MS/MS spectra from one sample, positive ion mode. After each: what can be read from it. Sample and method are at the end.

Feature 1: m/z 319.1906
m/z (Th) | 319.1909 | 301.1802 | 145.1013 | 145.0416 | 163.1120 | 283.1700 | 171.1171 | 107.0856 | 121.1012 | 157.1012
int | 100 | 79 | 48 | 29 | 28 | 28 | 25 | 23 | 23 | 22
ann | C19H27O4+ precursor | C19H25O3+ | C11H13+ | - | C11H15O+ | C19H23O2+ | C13H15+ | C8H11+ | C9H13+ | C12H13+
ID: Composition C19H27O4+; not identified further. It comes off at 8.4 min.

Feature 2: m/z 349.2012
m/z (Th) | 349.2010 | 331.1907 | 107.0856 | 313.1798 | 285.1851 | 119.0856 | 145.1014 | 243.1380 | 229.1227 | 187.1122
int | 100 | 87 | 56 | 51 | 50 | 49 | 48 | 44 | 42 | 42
ann | C20H29O5+ precursor | C20H27O4+ | C8H11+ | C20H25O3+ | C19H25O2+ | C9H11+ | C11H13+ | C16H19O2+ | C15H17O2+ | C13H15O+
ID: Composition C20H29O5+; not identified further. It comes off at 8.4 min.

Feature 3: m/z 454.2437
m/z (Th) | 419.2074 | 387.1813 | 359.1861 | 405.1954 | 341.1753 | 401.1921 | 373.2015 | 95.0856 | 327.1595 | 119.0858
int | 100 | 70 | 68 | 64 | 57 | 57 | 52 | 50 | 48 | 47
ann | C23H31O7+ | C22H27O6+ | C21H27O5+ | - | C21H25O4+ | - | C22H29O5+ | C7H11+ | C20H23O4+ | C9H11+
ID: Likely formula C23H32O8 ([M+NH4]+, ion C23H36NO8+). Class: Prenol lipids. It comes off at 8.4 min.

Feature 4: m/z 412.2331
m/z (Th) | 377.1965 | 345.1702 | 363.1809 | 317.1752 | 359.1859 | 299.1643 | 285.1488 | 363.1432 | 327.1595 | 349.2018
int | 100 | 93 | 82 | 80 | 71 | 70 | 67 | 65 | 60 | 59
ann | C21H29O6+ | C20H25O5+ | C20H27O6+ | C19H25O4+ | C21H27O5+ | C19H23O3+ | C18H21O3+ | - | C20H23O4+ | C20H29O5+
ID: Likely formula C21H30O7 ([M+NH4]+, ion C21H34NO7+). It comes off at 8.4 min.

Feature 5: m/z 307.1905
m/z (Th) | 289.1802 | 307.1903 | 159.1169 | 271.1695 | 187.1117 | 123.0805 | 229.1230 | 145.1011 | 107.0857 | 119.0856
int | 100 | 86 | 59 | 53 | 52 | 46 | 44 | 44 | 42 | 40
ann | C18H25O3+ | C18H27O4+ precursor | C12H15+ | C18H23O2+ | C13H15O+ | C8H11O+ | C15H17O2+ | C11H13+ | C8H11+ | C9H11+
ID: Level 3: related to the [M+H]+ ion of parthenolide, C=C1C(=O)OC2C1CCC(C)=CCCC1(C)OC21, with +C3H6O (+58.0419 Da). (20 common, 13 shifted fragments) Formula C18H26O4, [M+H]+. Treat the relationship as a lead only. It comes off at 8.4 min.

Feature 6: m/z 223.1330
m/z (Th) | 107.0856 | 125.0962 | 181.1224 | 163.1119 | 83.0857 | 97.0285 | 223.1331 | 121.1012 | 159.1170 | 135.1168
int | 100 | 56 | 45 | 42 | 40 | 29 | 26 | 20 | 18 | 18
ann | C8H11+ | C8H13O+ | C11H17O2+ | C11H15O+ | C6H11+ | C5H5O2+ | C13H19O3+ precursor | C9H13+ | C12H15+ | C10H15+
ID: Composition C13H19O3+; not identified further. It comes off at 8.4 min.

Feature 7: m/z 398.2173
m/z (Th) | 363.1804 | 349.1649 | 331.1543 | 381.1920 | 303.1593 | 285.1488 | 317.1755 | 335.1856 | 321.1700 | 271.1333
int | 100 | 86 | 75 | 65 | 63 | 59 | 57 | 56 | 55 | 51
ann | C20H27O6+ | C19H25O6+ | C19H23O5+ | C20H29O7+ | C18H23O4+ | C18H21O3+ | C19H25O4+ | C19H27O5+ | C18H25O5+ | C17H19O3+
ID: Likely formula C20H28O7 ([M+NH4]+, ion C20H32NO7+). It comes off at 8.5 min.

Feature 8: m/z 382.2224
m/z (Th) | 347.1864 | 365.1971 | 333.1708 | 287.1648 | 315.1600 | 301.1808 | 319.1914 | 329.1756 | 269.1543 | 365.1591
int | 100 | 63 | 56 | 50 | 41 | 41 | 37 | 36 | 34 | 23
ann | C20H27O5+ | C20H29O6+ | C19H25O5+ | C18H23O3+ | C19H23O4+ | C19H25O3+ | C19H27O4+ | C20H25O4+ | C18H21O2+ | -
ID: Likely formula C20H28O6 ([M+NH4]+, ion C20H32NO6+). It comes off at 8.5 min.

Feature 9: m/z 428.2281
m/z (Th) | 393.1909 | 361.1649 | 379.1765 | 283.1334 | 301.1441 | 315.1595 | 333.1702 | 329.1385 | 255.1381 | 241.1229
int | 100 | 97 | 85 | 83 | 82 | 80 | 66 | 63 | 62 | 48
ann | C21H29O7+ | C20H25O6+ | C20H27O7+ | C18H19O3+ | C18H21O4+ | C19H23O4+ | C19H25O5+ | C19H21O5+ | - | -
ID: Likely formula C21H30O8 ([M+NH4]+, ion C21H34NO8+). It comes off at 8.5 min.

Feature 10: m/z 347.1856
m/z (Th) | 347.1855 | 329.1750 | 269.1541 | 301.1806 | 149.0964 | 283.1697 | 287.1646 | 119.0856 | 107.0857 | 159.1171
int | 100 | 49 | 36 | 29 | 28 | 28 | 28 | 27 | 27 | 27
ann | C20H27O5+ precursor | C20H25O4+ | C18H21O2+ | C19H25O3+ | C10H13O+ | C19H23O2+ | C18H23O3+ | C9H11+ | C8H11+ | C12H15+
ID: Composition C20H27O5+; not identified further. It comes off at 8.5 min.

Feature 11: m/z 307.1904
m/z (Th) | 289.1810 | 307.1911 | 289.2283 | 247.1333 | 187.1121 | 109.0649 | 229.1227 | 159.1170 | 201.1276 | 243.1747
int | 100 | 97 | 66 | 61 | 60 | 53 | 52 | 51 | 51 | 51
ann | C18H25O3+ | C18H27O4+ precursor | - | C15H19O3+ | C13H15O+ | C7H9O+ | C15H17O2+ | C12H15+ | C14H17O+ | C17H23O+
ID: Composition C18H27O4+; not identified further. It comes off at 8.5 min.

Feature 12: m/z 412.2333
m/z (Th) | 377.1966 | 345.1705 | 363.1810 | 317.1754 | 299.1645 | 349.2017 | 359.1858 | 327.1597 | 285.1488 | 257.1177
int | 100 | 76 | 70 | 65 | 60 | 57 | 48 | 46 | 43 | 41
ann | C21H29O6+ | C20H25O5+ | C20H27O6+ | C19H25O4+ | C19H23O3+ | C20H29O5+ | C21H27O5+ | C20H23O4+ | C18H21O3+ | -
ID: Likely formula C21H30O7 ([M+NH4]+, ion C21H34NO7+). It comes off at 8.6 min.

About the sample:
Source given for the study: environmental samples
Instrument: Q Exactive
Study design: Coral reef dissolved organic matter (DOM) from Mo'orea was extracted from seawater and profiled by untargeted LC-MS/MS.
Setting: coral reef, Mo'orea
Method: Q Exactive LC-MS/MS, PPL extract
Material: seawater DOM (PPL extract)
Dataset: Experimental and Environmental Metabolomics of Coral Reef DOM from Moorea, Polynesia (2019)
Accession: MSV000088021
